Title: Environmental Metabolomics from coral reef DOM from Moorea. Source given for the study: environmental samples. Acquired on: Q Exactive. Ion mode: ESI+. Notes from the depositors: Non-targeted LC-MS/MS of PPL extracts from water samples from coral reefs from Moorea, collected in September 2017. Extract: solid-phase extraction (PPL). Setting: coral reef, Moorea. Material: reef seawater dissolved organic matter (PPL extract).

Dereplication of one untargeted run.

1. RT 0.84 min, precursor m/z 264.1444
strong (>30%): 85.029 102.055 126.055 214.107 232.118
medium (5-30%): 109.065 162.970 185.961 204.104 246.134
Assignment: Ion formula C11H22NO6+; adduct and structure open. Estimated probability 0.96.
Structure candidates for C11H21NO6 [M+H]+, most likely first: CCCC(=O)NCC1OC(OC)C(O)C(O)C1O 0.08; COC1OC(CNC(=O)C(C)C)C(O)C(O)C1O 0.05; other 0.87

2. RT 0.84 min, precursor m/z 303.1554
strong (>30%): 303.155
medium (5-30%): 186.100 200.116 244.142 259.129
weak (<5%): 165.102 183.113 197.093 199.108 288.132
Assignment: Ion C13H23N2O6+, likely [M+H]+ of C13H22N2O6; structure open. Likely class: Carboxylic acids and derivatives. Estimated probability 1.00.
Structure candidates for C13H22N2O6 [M+H]+, most likely first: CN=C1CC(O)(CO)CC(NC(C(=O)O)C(C)O)=C1OC 0.39; COC1=C(NCC(C)O)CC(O)(CO)CC1=NCC(=O)O 0.14; Palythinol, COC1=C(NC(C)CO)CC(O)(CO)CC1=NCC(=O)O 0.10; other 0.37

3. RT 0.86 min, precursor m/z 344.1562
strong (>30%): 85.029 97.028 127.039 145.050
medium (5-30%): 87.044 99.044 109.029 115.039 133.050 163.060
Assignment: Fragment formulas: 145.050 C6H9O4+, 133.050 C5H9O4+, 127.039 C6H7O3+, 97.028 C5H5O2+, 87.044 C4H7O2+, 85.029 C4H5O2+. Ion C12H26NO10+, likely [M+NH4]+ of C12H22O10; structure open. Likely class: Organooxygen compounds. Estimated probability 0.98.

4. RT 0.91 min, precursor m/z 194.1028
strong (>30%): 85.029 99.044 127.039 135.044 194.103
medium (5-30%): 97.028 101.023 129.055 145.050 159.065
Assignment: Fragments: 159.065 C7H11O4+, 145.050 C6H9O4+, 129.055 C6H9O3+, 127.039 C6H7O3+, 99.044 C5H7O2+, 85.029 C4H5O2+. Ion C7H16NO5+, likely [M+NH4]+ of C7H12O5; structure open. Estimated probability 0.98.

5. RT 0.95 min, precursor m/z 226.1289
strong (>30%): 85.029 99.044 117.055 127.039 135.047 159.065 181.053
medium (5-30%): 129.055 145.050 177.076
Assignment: Fragments: 159.065 C7H11O4+, 85.029 C4H5O2+. Ion C8H20NO6+, likely [M+NH4]+ of C8H16O6; structure open. Likely class: Organooxygen compounds. Estimated probability 0.95.

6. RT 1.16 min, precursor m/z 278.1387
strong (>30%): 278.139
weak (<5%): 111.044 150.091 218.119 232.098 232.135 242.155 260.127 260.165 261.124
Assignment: Main product ions: 260.127 C15H18NO3+, 218.119 C13H16NO2+, 150.091 C9H12NO+, 111.044 C6H7O2+. Ion formula C15H20NO4+; adduct and structure open. Estimated probability 0.93.

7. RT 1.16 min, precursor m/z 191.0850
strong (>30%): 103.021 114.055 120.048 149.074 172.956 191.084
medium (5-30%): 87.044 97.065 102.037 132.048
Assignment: Assigned ions: 149.074 C5H13N2OS+, 120.048 C4H10NOS+, 114.055 C5H8NO2+, 103.021 C4H7OS+. Ion C7H15N2O2S+, likely [M+H]+ of C7H14N2O2S; structure open. Likely class: Carboxylic acids and derivatives. Estimated probability 0.85.
Structure candidates for C7H14N2O2S [M+H]+, most likely first: S-[2-(3-aminopropanoylamino)ethyl] ethanethioate, CC(=O)SCCNC(=O)CCN 0.27; CC(=O)NCCC(=O)SCCN (in silico) 0.04; other 0.69

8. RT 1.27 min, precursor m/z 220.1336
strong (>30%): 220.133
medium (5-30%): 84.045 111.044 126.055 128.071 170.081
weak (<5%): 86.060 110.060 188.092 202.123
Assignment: Ion formula C13H18NO2+; adduct and structure open. Estimated probability 1.00.
